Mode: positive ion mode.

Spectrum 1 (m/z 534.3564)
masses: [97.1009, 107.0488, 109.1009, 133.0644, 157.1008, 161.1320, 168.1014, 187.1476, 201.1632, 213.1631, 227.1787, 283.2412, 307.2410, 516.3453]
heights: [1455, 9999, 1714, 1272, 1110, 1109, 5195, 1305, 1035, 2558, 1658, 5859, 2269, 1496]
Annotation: Precursor ion composition C34H48NO4+; no structure assigned. tR 8.2 min.
Fragment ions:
  516.3453: C34H46NO3+ loss of H2O
  307.2410: C23H31+
  283.2412: C21H31+
  227.1787: C17H23+
  213.1631: C16H21+
  201.1632: C15H21+
  187.1476: C14H19+
  168.1014: C9H14NO2+
  161.1320: C12H17+
  157.1008: C12H13+
  133.0644: C9H9O+
  109.1009: C8H13+
  107.0488: C7H7O+
  97.1009: C7H13+

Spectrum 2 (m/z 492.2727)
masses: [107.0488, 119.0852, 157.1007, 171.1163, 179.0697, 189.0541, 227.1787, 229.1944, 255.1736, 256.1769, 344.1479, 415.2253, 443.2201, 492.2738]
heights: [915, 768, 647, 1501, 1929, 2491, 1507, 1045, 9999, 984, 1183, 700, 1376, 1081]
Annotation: Ion formula probably C30H38NO5+. Estimated probability 0.59. tR 8.2 min.
Fragment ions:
  492.2738: precursor
  443.2201: C29H31O4+ loss of CH7NO
  415.2253: C28H31O3+ loss of C2H7NO2
  344.1479: C19H22NO5+
  255.1736: C18H23O+
  229.1944: C17H25+
  227.1787: C17H23+
  189.0541: C11H9O3+
  179.0697: C10H11O3+
  171.1163: C13H15+
  157.1007: C12H13+
  119.0852: C9H11+
  107.0488: C7H7O+

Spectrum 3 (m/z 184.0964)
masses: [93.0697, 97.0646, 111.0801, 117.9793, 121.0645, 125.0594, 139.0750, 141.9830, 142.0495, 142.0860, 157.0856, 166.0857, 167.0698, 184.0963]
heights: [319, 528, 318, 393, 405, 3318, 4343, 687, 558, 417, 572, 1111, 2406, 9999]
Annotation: Ion formula C9H14NO3+; adduct and structure open. Estimated probability 0.99. tR 8.2 min.
Fragment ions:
  184.0963: precursor
  167.0698: C9H11O3+ loss of NH3
  166.0857: C9H12NO2+ loss of H2O
  157.0856: C8H13O3+ loss of HCN
  142.0860: C7H12NO2+ loss of C2H2O
  142.0495: C6H8NO3+ loss of C3H6
  139.0750: C8H11O2+ loss of CH3NO
  125.0594: C7H9O2+ loss of C2H5NO
  121.0645: C8H9O+ loss of CH5NO2
  111.0801: C7H11O+ loss of C2H3NO2
  97.0646: C6H9O+ loss of C3H5NO2
  93.0697: C7H9+ loss of C2H5NO3

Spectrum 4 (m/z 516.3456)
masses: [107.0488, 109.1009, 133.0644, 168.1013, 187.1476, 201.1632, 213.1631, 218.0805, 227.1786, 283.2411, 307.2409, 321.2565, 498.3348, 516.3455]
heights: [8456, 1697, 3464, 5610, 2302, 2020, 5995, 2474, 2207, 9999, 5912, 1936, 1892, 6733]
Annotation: Level 4: C34H46NO3+. tR 8.2 min.
Fragment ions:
  516.3455: precursor
  498.3348: C34H44NO2+ loss of H2O
  321.2565: C24H33+
  307.2409: C23H31+
  283.2411: C21H31+
  227.1786: C17H23+
  218.0805: C12H12NO3+
  213.1631: C16H21+
  201.1632: C15H21+
  187.1476: C14H19+
  168.1013: C9H14NO2+
  133.0644: C9H9O+
  109.1009: C8H13+
  107.0488: C7H7O+

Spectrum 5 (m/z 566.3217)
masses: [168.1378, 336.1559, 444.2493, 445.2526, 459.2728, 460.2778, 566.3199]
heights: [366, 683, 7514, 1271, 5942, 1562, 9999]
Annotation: No annotation. tR 8.2 min.

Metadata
Species: Alternaria
Mass spectrometer: Q Exactive
Preparation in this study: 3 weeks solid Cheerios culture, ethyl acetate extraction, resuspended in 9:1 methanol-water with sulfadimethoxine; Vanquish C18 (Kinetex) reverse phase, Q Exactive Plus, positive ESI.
Extract: ethyl acetate
Material: fungal culture extract
Time: 3 weeks
Method: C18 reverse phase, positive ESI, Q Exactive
Data set: Chemical and Genetic Fungal Diversity
MassIVE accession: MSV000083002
